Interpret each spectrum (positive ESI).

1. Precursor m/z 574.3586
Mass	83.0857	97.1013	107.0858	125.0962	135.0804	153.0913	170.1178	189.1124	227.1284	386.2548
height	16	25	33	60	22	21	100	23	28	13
label	C6H11+	C7H13+	C8H11+	-	-	C9H13O2+	C9H16NO2+	C9H17O4+	C12H19O4+	C20H36NO6+
Result: Ion C29H52NO10+, likely [M+H]+ of C29H51NO10; structure open. Estimated probability 0.94. tR 4.8 min.

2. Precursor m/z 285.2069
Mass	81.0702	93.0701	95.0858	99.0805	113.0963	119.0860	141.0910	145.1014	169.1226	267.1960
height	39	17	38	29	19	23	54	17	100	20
label	C6H9+	C7H9+	C7H11+	C6H11O+	C7H13O+	C9H11+	C8H13O2+	C11H13+	C10H17O2+	C16H27O3+ (loss of H2O)
Result: Ion formula C16H29O4+; adduct and structure open. Estimated probability 0.98. tR 5.1 min.

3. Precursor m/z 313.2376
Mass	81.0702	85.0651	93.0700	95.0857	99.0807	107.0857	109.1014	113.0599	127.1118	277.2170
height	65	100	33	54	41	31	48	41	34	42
label	C6H9+	C5H9O+	C7H9+	C7H11+	C6H11O+	C8H11+	C8H13+	C6H9O2+	C8H15O+	C18H29O2+ (loss of 2 H2O)
Result: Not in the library, but it fragments like FA 18:3;O offset by +18.0106 = +H2O. Ion formula C18H33O4+. The scaffold is a hypothesis. tR 5.2 min.

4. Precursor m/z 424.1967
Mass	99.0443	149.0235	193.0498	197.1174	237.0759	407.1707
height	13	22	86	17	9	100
label	C5H7O2+	C8H5O3+	C10H9O4+	C11H17O3+	C12H13O5+	C21H27O8+ (loss of NH3)
Result: Ion C21H30NO8+, likely [M+NH4]+ of C21H26O8; structure open. Likely class: Carboxylic acids and derivatives. Estimated probability 0.97. tR 5.6 min.

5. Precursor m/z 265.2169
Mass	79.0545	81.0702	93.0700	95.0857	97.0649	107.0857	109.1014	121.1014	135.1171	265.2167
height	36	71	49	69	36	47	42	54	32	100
label	C6H7+	C6H9+	C7H9+	C7H11+	C6H9O+	C8H11+	C8H13+	-	C10H15+	C17H29O2+ (precursor)
Result: Ion formula C17H29O2+; adduct and structure open. Estimated probability 1.00. tR 5.9 min.

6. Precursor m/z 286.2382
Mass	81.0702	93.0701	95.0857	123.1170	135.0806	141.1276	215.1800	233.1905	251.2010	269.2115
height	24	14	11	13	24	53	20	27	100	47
label	C6H9+	C7H9+	C7H11+	C9H15+	-	C9H17O+	C16H23+ (loss of H9NO3)	C16H25O+ (loss of 2 H2O + NH3)	C16H27O2+ (loss of H2O + NH3)	C16H29O3+ (loss of NH3)
Result: Ion C16H32NO3+, likely [M+NH4]+ of C16H28O3; structure open. Estimated probability 0.97. tR 6.0 min.

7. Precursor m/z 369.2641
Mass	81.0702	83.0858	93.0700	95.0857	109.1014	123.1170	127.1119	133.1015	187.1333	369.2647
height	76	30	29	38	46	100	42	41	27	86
label	C6H9+	C6H11+	C7H9+	C7H11+	C8H13+	C9H15+	C8H15O+	C10H13+	-	C21H37O5+ (precursor)
Result: Level 3: related to FA 20:3;O2, with +CH2O (+30.0106 Da). So [M+H]+ of C21H36O5. The formula is firmer than the structure. tR 6.1 min.

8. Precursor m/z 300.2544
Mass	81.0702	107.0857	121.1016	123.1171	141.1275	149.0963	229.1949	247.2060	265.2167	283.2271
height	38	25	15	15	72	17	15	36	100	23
label	C6H9+	C8H11+	-	C9H15+	C9H17O+	C10H13O+	C17H25+ (loss of H9NO3)	C17H27O+ (loss of 2 H2O + NH3)	C17H29O2+ (loss of H2O + NH3)	C17H31O3+ (loss of NH3)
Result: Ion C17H34NO3+, likely [M+NH4]+ of C17H30O3; structure open. Estimated probability 0.93. tR 6.2 min.

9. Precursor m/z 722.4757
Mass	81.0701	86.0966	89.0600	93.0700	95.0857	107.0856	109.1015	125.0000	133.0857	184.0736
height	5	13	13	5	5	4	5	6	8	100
label	C6H9+	C5H12N+	-	C7H9+	C7H11+	C8H11+	C8H13+	C2H6O4P+	-	C5H15NO4P+
Result: phosphatidylcholine; PC 32:6; C40H68NO8P; [M+H]+. tR 6.4 min.

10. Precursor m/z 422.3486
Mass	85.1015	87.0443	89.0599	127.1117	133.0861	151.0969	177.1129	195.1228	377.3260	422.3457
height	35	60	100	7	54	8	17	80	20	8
label	C6H13+	C4H7O2+	-	C8H15O+	-	C6H15O4+	-	C8H19O5+	C21H45O5+ (loss of CH3NO)	C22H48NO6+ (precursor)
Result: Ion C22H48NO6+, likely [M+NH4]+ of C22H44O6; structure open. Likely class: Carboxylic acids and derivatives. Estimated probability 0.91. tR 7.3 min.
Possible structures for C22H44O6 [M+NH4]+ (probability): CCCCCCCCCCCCCOCCOCCOCCOCCOC=O (in silico), p=12% | none of these, p=88%

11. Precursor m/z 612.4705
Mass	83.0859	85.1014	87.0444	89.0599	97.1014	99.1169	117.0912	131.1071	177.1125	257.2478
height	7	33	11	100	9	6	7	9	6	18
label	C6H11+	C6H13+	C4H7O2+	C4H9O2+	C7H13+	C7H15+	C6H13O2+	C7H15O2+	C8H17O4+	C16H33O2+
Result: Ion C31H66NO10+, likely [M+NH4]+ of C31H62O10; structure open. Estimated probability 0.96. tR 7.5 min.

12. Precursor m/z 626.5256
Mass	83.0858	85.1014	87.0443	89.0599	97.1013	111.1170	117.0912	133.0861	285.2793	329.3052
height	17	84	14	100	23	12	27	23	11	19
label	C6H11+	C6H13+	C4H7O2+	-	C7H13+	C8H15+	C6H13O2+	-	C18H37O2+	C20H41O3+
Result: Ion C33H72NO9+, likely [M+NH4]+ of C33H68O9; structure open. Likely class: Organooxygen compounds. Estimated probability 0.98. tR 7.9 min.

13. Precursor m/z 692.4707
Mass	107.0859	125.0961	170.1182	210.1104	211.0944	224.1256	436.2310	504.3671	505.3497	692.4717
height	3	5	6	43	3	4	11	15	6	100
label	C8H11+	-	C9H16NO2+	C9H17NNaO3+	C9H16NaO4+	C10H19NNaO3+	C21H35NNaO7+	-	C28H50NaO6+	C37H67NNaO9+ (precursor)
Result: Ion C37H67NNaO9+, likely [M+Na]+ of C37H67NO9; structure open. Likely class: Glycerolipids. Estimated probability 0.99. tR 7.9 min.
Possible structures for C37H67NO9 [M+Na]+ (probability): CCCCCCCCCCCCCCCC(=O)OCC(COC(=O)CCCCCCCC(N)=O)OC(=O)CCCCCCCC(=O)O (in silico), p=13% | none of these, p=87%

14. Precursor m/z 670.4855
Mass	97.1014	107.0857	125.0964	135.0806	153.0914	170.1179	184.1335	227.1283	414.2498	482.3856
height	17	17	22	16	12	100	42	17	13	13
label	C7H13+	C8H11+	-	-	C9H13O2+	C9H16NO2+	C10H18NO2+	C12H19O4+	C21H36NO7+	C28H52NO5+
Result: Ion C37H68NO9+, likely [M+H]+ of C37H67NO9; structure open. Likely class: Glycerolipids. Estimated probability 0.97. tR 7.9 min.

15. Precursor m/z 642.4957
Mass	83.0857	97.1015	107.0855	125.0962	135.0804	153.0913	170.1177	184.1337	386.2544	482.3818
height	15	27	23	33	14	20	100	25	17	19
label	C6H11+	C7H13+	C8H11+	-	-	C9H13O2+	C9H16NO2+	C10H18NO2+	C20H36NO6+	-
Result: Ion C36H68NO8+, likely [M+H]+ of C36H67NO8; structure open. Estimated probability 0.96. tR 8.0 min.

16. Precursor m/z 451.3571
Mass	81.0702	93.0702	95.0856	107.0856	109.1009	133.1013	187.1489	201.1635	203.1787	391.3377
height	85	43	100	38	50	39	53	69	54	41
label	C6H9+	C7H9+	C7H11+	C8H11+	C8H13+	C10H13+	C14H19+	C15H21+	C15H23+	C29H43+ (loss of C2H4O2)
Result: Ion formula C31H47O2+; adduct and structure open. Likely class: Prenol lipids. Estimated probability 1.00. tR 8.0 min.

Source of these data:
Source given for the study: Homo sapiens
Mass spectrometer: Q Exactive
Study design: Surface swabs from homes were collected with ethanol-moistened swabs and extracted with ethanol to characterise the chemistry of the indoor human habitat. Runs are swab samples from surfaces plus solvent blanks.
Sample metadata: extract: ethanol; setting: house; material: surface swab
Project: Homechem LCMS data
Keywords: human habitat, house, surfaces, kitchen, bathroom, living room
